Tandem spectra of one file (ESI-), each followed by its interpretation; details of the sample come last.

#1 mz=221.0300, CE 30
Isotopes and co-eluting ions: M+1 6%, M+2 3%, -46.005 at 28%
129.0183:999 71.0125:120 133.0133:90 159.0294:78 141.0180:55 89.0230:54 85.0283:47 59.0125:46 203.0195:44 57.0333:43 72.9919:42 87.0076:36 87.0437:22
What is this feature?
The ion is C7H9O8-. (p = 1.00). Retention time: 586 s.
Peak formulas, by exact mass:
m/z 57.0333 C3H5O-
m/z 59.0125 C2H3O2-
m/z 71.0125 C3H3O2-
m/z 72.9919 C2HO3-
m/z 85.0283 C4H5O2-
m/z 89.0230 C3H5O3-
m/z 129.0183 C5H5O4-
m/z 133.0133 C4H5O5-
m/z 141.0180 C6H5O4-
m/z 159.0294 C6H7O5-

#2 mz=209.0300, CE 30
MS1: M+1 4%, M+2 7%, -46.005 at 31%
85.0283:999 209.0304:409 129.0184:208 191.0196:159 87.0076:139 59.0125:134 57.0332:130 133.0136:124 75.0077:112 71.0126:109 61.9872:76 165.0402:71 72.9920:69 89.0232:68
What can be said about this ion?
C6H10O8, seen as [M-H]-. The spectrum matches Mucic acid, O=C(O)C(O)C(O)C(O)C(O)C(=O)O (MSI level 2). Class: Organooxygen compounds. Retention time: 587 s.
Peak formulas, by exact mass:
m/z 57.0332 C3H5O-
m/z 59.0125 C2H3O2- acetate or sugar cross-ring ion
m/z 71.0126 C3H3O2-
m/z 72.9920 C2HO3-
m/z 75.0077 C2H3O3-
m/z 85.0283 C4H5O2-
m/z 87.0076 C3H3O3-
m/z 89.0232 C3H5O3-
m/z 129.0184 C5H5O4-
m/z 133.0136 C4H5O5-
m/z 209.0304 C6H9O8- precursor

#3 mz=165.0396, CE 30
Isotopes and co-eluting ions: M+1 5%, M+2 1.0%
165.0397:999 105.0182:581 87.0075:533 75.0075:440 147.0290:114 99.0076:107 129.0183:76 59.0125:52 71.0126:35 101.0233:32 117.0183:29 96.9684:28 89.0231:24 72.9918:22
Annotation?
The ion is C5H9O6-. Class: Organooxygen compounds. (p = 1.00). Retention time: 588 s.
Peak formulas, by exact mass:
m/z 59.0125 C2H3O2-
m/z 71.0126 C3H3O2-
m/z 75.0075 C2H3O3-
m/z 87.0075 C3H3O3-
m/z 89.0231 C3H5O3-
m/z 99.0076 C4H3O3-
m/z 101.0233 C4H5O3-
m/z 105.0182 C3H5O4-
m/z 117.0183 C4H5O4-
m/z 129.0183 C5H5O4-
m/z 147.0290 C5H7O5-
m/z 165.0397 C5H9O6- precursor

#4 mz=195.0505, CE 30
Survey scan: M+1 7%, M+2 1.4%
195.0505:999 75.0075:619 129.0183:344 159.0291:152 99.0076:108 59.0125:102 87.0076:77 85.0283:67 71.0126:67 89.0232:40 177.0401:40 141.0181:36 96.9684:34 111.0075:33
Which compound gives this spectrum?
Formula C6H12O7, ion [M-H]-. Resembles Gluconic acid (O=C(O)C(O)C(O)C(O)C(O)CO) but not peak for peak; possibly an isomer. Retention time: 588 s.
Peak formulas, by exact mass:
m/z 59.0125 C2H3O2-
m/z 71.0126 C3H3O2-
m/z 75.0075 C2H3O3-
m/z 85.0283 C4H5O2-
m/z 87.0076 C3H3O3-
m/z 89.0232 C3H5O3-
m/z 99.0076 C4H3O3-
m/z 111.0075 C5H3O3-
m/z 129.0183 C5H5O4-
m/z 141.0181 C6H5O4-
m/z 159.0291 C6H7O5-
m/z 177.0401 C6H9O6-
m/z 195.0505 C6H11O7- precursor

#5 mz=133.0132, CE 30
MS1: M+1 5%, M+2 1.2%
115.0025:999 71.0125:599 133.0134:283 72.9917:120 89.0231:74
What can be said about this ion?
The ion is C4H5O5-. (p = 0.92). Retention time: 589 s.
Peak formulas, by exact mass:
m/z 71.0125 C3H3O2-
m/z 72.9917 C2HO3-
m/z 89.0231 C3H5O3-
m/z 115.0025 C4H3O4-
m/z 133.0134 C4H5O5- precursor

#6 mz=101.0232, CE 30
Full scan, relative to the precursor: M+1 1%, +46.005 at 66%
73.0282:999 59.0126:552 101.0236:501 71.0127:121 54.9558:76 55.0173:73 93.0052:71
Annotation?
The ion is C4H5O3-. (p = 0.91). Retention time: 589 s.
Peak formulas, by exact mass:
m/z 55.0173 C3H3O-
m/z 59.0126 C2H3O2-
m/z 71.0127 C3H3O2-
m/z 73.0282 C3H5O2-
m/z 101.0236 C4H5O3- precursor

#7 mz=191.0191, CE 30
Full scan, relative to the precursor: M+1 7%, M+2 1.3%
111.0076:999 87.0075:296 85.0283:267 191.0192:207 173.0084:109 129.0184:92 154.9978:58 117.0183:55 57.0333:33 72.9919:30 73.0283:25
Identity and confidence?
Level 2: Citric acid | C6H8O7 | [M-H]- | O=C(O)CC(O)(CC(=O)O)C(=O)O Stereochemistry is not determined. Possibly an in-source product of scan 2. Retention time: 589 s.
Peak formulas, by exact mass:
m/z 57.0333 C3H5O-
m/z 85.0283 C4H5O2-
m/z 87.0075 C3H3O3-
m/z 111.0076 C5H3O3-
m/z 129.0184 C5H5O4-
m/z 173.0084 C6H5O6-
m/z 191.0192 C6H7O7- precursor

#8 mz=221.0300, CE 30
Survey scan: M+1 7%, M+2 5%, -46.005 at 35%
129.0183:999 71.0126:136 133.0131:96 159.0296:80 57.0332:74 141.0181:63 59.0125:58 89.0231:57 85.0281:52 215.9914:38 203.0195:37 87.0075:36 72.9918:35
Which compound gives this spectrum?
The ion is C7H9O8-. (p = 1.00). Retention time: 590 s.
Peak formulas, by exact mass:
m/z 57.0332 C3H5O-
m/z 59.0125 C2H3O2-
m/z 71.0126 C3H3O2-
m/z 85.0281 C4H5O2-
m/z 89.0231 C3H5O3-
m/z 129.0183 C5H5O4-
m/z 133.0131 C4H5O5-
m/z 141.0181 C6H5O4-
m/z 159.0296 C6H7O5-

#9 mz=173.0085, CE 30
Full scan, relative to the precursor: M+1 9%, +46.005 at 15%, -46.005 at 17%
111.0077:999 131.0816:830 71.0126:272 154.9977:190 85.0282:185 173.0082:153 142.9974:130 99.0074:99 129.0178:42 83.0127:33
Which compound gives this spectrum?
The ion is C6H5O6-. (p = 1.00). Retention time: 590 s.
Peak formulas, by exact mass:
m/z 71.0126 C3H3O2-
m/z 85.0282 C4H5O2-
m/z 99.0074 C4H3O3-
m/z 111.0077 C5H3O3-
m/z 129.0178 C5H5O4-
m/z 142.9974 C5H3O5-
m/z 173.0082 C6H5O6- precursor

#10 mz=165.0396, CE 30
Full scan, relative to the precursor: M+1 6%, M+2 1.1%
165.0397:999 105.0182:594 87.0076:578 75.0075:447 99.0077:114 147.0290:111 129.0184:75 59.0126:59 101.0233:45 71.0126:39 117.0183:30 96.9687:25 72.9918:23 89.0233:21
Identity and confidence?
The ion is C5H9O6-. Class: Organooxygen compounds. (p = 1.00). Retention time: 591 s.
Peak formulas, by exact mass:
m/z 59.0126 C2H3O2-
m/z 71.0126 C3H3O2-
m/z 75.0075 C2H3O3-
m/z 87.0076 C3H3O3-
m/z 99.0077 C4H3O3-
m/z 101.0233 C4H5O3-
m/z 105.0182 C3H5O4-
m/z 117.0183 C4H5O4-
m/z 129.0184 C5H5O4-
m/z 147.0290 C5H7O5-
m/z 165.0397 C5H9O6- precursor

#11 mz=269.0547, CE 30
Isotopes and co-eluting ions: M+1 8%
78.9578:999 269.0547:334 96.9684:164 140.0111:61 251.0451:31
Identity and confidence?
Likely formula C7H15N2O7P ([M-H]-, ion C7H14N2O7P-). Class: Carboxylic acids and derivatives. (p = 0.99). Retention time: 591 s.
Peak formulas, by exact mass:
m/z 78.9578 O3P-
m/z 96.9684 H2O4P-
m/z 140.0111 C2H7NO4P-
m/z 269.0547 C7H14N2O7P- precursor
Candidates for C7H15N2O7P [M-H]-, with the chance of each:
NC(CCC(=O)NCCOP(=O)(O)O)C(=O)O (in silico), p=0.18
other, p=0.82

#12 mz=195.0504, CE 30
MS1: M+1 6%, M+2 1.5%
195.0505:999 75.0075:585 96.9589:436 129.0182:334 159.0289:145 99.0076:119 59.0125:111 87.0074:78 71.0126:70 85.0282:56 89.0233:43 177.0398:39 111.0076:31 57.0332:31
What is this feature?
C6H12O7, [M-H]-: Gluconic acid or an isomer (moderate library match). O=C(O)C(O)C(O)C(O)C(O)CO A positional isomer or stereoisomer could give the same spectrum. Belongs to Organic oxygen compounds > Organooxygen compounds. Retention time: 591 s.
Peak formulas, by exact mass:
m/z 57.0332 C3H5O-
m/z 59.0125 C2H3O2-
m/z 71.0126 C3H3O2-
m/z 75.0075 C2H3O3-
m/z 85.0282 C4H5O2-
m/z 87.0074 C3H3O3-
m/z 89.0233 C3H5O3-
m/z 99.0076 C4H3O3-
m/z 111.0076 C5H3O3-
m/z 129.0182 C5H5O4-
m/z 159.0289 C6H7O5-
m/z 177.0398 C6H9O6-
m/z 195.0505 C6H11O7- precursor

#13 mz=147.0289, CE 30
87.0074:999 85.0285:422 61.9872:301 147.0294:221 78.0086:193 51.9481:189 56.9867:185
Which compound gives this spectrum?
The ion is C5H7O5-. May be an in-source fragment. (p = 0.97). Retention time: 592 s.
Peak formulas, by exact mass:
m/z 85.0285 C4H5O2-
m/z 87.0074 C3H3O3-
m/z 147.0294 C5H7O5- precursor

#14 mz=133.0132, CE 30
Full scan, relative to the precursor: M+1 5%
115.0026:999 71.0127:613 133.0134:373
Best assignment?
The ion is C4H5O5-. (p = 0.92). Retention time: 592 s.
Peak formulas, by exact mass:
m/z 71.0127 C3H3O2-
m/z 115.0026 C4H3O4-
m/z 133.0134 C4H5O5- precursor

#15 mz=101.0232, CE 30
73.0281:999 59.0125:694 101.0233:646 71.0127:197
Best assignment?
The ion is C4H5O3-. (p = 0.91). Retention time: 594 s.
Peak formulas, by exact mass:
m/z 59.0125 C2H3O2-
m/z 71.0127 C3H3O2-
m/z 73.0281 C3H5O2-
m/z 101.0233 C4H5O3- precursor

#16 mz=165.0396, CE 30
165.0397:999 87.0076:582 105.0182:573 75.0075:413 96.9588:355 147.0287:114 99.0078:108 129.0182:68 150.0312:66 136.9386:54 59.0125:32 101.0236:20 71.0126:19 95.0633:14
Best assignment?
Tentative composition C5H9O6-. (p = 0.79). Retention time: 594 s.
Peak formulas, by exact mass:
m/z 59.0125 C2H3O2-
m/z 75.0075 C2H3O3-
m/z 87.0076 C3H3O3-
m/z 99.0078 C4H3O3-
m/z 105.0182 C3H5O4-
m/z 129.0182 C5H5O4-
m/z 147.0287 C5H7O5-
m/z 165.0397 C5H9O6- precursor

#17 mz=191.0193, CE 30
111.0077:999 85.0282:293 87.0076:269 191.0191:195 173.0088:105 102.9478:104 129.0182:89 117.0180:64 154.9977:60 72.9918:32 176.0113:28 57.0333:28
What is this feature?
Putatively Citric acid (C6H8O7, [M-H]-): O=C(O)CC(O)(CC(=O)O)C(=O)O. Retention time: 595 s.
Peak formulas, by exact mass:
m/z 57.0333 C3H5O-
m/z 85.0282 C4H5O2-
m/z 87.0076 C3H3O3-
m/z 111.0077 C5H3O3-
m/z 129.0182 C5H5O4-
m/z 173.0088 C6H5O6-
m/z 191.0191 C6H7O7- precursor

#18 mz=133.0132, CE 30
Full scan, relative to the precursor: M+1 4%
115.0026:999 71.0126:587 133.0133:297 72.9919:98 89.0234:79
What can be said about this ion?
The ion is C4H5O5-. (p = 0.92). Retention time: 596 s.
Peak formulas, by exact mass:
m/z 71.0126 C3H3O2-
m/z 72.9919 C2HO3-
m/z 89.0234 C3H5O3-
m/z 115.0026 C4H3O4-
m/z 133.0133 C4H5O5- precursor

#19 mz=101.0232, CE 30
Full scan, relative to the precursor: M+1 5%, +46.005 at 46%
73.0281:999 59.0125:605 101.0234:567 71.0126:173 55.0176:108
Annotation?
The ion is C4H5O3-. (p = 0.91). Retention time: 597 s.
Peak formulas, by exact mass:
m/z 55.0176 C3H3O-
m/z 59.0125 C2H3O2-
m/z 71.0126 C3H3O2-
m/z 73.0281 C3H5O2-
m/z 101.0234 C4H5O3- precursor

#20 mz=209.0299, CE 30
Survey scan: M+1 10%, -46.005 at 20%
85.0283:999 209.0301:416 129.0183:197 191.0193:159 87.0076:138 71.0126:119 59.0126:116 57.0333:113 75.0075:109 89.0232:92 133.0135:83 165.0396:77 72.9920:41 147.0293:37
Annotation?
C6H10O8, seen as [M-H]-. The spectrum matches Mucic acid, O=C(O)C(O)C(O)C(O)C(O)C(=O)O (MSI level 2). Regioisomers cannot be ruled out by MS2. Retention time: 598 s.
Peak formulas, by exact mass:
m/z 57.0333 C3H5O-
m/z 59.0126 C2H3O2- acetate or sugar cross-ring ion
m/z 71.0126 C3H3O2-
m/z 72.9920 C2HO3-
m/z 75.0075 C2H3O3-
m/z 85.0283 C4H5O2-
m/z 87.0076 C3H3O3-
m/z 89.0232 C3H5O3-
m/z 129.0183 C5H5O4-
m/z 133.0135 C4H5O5-
m/z 147.0293 C5H7O5-
m/z 191.0193 C6H7O7-
m/z 209.0301 C6H9O8- precursor

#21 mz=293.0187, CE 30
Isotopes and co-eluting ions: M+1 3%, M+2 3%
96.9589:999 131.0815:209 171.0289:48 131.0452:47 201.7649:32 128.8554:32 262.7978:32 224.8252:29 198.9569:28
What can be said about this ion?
Not annotated. Retention time: 598 s.

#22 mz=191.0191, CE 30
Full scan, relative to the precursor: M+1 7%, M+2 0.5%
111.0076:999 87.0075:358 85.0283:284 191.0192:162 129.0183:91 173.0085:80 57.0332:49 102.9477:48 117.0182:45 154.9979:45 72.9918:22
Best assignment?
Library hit: Citric acid; C6H8O7; [M-H]-; O=C(O)CC(O)(CC(=O)O)C(=O)O. No standard was run, so an isomer is possible. May be an in-source fragment of scan 20. Retention time: 598 s.
Peak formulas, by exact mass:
m/z 57.0332 C3H5O-
m/z 85.0283 C4H5O2-
m/z 87.0075 C3H3O3-
m/z 111.0076 C5H3O3-
m/z 129.0183 C5H5O4-
m/z 173.0085 C6H5O6-
m/z 191.0192 C6H7O7- precursor

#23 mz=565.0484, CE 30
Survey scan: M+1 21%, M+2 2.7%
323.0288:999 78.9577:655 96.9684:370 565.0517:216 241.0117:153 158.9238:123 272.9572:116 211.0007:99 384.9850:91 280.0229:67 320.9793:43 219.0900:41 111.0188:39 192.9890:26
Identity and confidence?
Neutral formula C15H24N2O17P2 ([M-H]-); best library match Uridine diphosphate glucose, SMILES O=c1nc(O)ccn1C1OC(COP(=O)(O)OP(=O)(O)OC2OC(CO)C(O)C(O)C2O)C(O)C1O. A positional isomer or stereoisomer could give the same spectrum. Retention time: 600 s.
Peak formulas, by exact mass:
m/z 78.9577 O3P-
m/z 96.9684 H2O4P-
m/z 111.0188 C4H3N2O2-

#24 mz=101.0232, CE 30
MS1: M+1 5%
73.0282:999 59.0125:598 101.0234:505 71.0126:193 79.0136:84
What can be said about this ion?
The ion is C4H5O3-. (p = 0.91). Retention time: 601 s.
Peak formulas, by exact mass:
m/z 59.0125 C2H3O2-
m/z 71.0126 C3H3O2-
m/z 73.0282 C3H5O2-
m/z 101.0234 C4H5O3- precursor

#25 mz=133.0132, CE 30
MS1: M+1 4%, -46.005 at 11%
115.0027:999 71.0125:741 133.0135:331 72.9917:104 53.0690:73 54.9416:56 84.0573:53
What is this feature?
The ion is C4H5O5-. (p = 0.92). Retention time: 603 s.
Peak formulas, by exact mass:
m/z 71.0125 C3H3O2-
m/z 72.9917 C2HO3-
m/z 115.0027 C4H3O4-
m/z 133.0135 C4H5O5- precursor

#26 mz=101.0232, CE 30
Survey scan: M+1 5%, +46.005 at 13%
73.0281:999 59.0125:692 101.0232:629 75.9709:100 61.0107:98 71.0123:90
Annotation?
The ion is C4H5O3-. (p = 0.91). Retention time: 605 s.
Peak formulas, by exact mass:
m/z 59.0125 C2H3O2-
m/z 71.0123 C3H3O2-
m/z 73.0281 C3H5O2-
m/z 101.0232 C4H5O3- precursor

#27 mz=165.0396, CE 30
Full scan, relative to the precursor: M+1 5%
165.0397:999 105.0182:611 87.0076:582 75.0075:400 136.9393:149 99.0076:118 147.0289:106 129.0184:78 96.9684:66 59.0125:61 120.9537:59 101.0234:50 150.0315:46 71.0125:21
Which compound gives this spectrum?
Tentative composition C5H9O6-. (p = 0.87). Retention time: 605 s.
Peak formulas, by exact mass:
m/z 59.0125 C2H3O2-
m/z 75.0075 C2H3O3-
m/z 87.0076 C3H3O3-
m/z 99.0076 C4H3O3-
m/z 101.0234 C4H5O3-
m/z 105.0182 C3H5O4-
m/z 129.0184 C5H5O4-
m/z 147.0289 C5H7O5-
m/z 165.0397 C5H9O6- precursor

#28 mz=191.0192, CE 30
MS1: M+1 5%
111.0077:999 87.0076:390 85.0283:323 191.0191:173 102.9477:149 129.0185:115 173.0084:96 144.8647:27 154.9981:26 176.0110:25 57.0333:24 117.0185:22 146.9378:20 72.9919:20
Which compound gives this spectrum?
C6H8O7, seen as [M-H]-. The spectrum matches Citric acid, OC(=O)CC(O)(CC(=O)O)C(=O)O (MSI level 2). No standard was run, so an isomer is possible. Belongs to Carboxylic acids and derivatives. Retention time: 605 s.
Peak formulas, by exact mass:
m/z 57.0333 C3H5O-
m/z 85.0283 C4H5O2-
m/z 87.0076 C3H3O3-
m/z 111.0077 C5H3O3-
m/z 129.0185 C5H5O4-
m/z 173.0084 C6H5O6-
m/z 191.0191 C6H7O7- precursor

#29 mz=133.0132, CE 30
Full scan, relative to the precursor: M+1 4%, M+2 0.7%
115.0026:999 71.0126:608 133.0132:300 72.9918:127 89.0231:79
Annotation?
The ion is C4H5O5-. (p = 0.92). Retention time: 607 s.
Peak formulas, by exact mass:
m/z 71.0126 C3H3O2-
m/z 72.9918 C2HO3-
m/z 89.0231 C3H5O3-
m/z 115.0026 C4H3O4-
m/z 133.0132 C4H5O5- precursor

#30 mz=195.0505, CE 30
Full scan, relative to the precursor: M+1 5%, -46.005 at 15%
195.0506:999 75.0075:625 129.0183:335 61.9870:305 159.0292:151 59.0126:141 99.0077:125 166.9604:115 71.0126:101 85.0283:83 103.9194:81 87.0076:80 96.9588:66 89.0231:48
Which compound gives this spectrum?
The ion is C6H11O7-. Class: Organooxygen compounds. (p = 1.00). Retention time: 608 s.
Peak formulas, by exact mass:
m/z 59.0126 C2H3O2-
m/z 71.0126 C3H3O2-
m/z 75.0075 C2H3O3-
m/z 85.0283 C4H5O2-
m/z 87.0076 C3H3O3-
m/z 89.0231 C3H5O3-
m/z 99.0077 C4H3O3-
m/z 129.0183 C5H5O4-
m/z 159.0292 C6H7O5-
m/z 195.0506 C6H11O7- precursor

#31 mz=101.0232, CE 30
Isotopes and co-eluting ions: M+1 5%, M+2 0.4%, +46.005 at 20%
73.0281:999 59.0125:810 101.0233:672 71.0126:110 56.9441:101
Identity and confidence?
The ion is C4H5O3-. (p = 0.91). Retention time: 608 s.
Peak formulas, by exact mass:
m/z 59.0125 C2H3O2-
m/z 71.0126 C3H3O2-
m/z 73.0281 C3H5O2-
m/z 101.0233 C4H5O3- precursor

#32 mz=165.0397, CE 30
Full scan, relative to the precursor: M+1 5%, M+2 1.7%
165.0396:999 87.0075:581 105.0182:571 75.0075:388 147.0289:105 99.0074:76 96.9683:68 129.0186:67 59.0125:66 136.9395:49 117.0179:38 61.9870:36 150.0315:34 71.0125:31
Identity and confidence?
Tentative composition C5H9O6-. (p = 0.87). Retention time: 608 s.
Peak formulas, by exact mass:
m/z 59.0125 C2H3O2-
m/z 71.0125 C3H3O2-
m/z 75.0075 C2H3O3-
m/z 87.0075 C3H3O3-
m/z 99.0074 C4H3O3-
m/z 105.0182 C3H5O4-
m/z 117.0179 C4H5O4-
m/z 129.0186 C5H5O4-
m/z 147.0289 C5H7O5-
m/z 165.0396 C5H9O6- precursor

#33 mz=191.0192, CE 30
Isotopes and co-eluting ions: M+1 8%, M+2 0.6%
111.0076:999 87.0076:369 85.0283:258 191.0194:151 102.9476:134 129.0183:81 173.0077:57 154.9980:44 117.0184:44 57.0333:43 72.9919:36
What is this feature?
Citric acid, C6H8O7, [M-H]-, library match (level 2). SMILES OC(=O)CC(O)(CC(=O)O)C(=O)O. Retention time: 609 s.
Peak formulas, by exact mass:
m/z 57.0333 C3H5O-
m/z 85.0283 C4H5O2-
m/z 87.0076 C3H3O3-
m/z 111.0076 C5H3O3-
m/z 129.0183 C5H5O4-
m/z 173.0077 C6H5O6-
m/z 191.0194 C6H7O7- precursor

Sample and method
Sample origin: Arabidopsis thaliana
MS platform: Thermo Q Exactive HF hybrid Orbitrap
Material: plant tissue
Method: HILIC amide, negative mode
Data set: Arabidopsis Nit1 knockout metabolomics
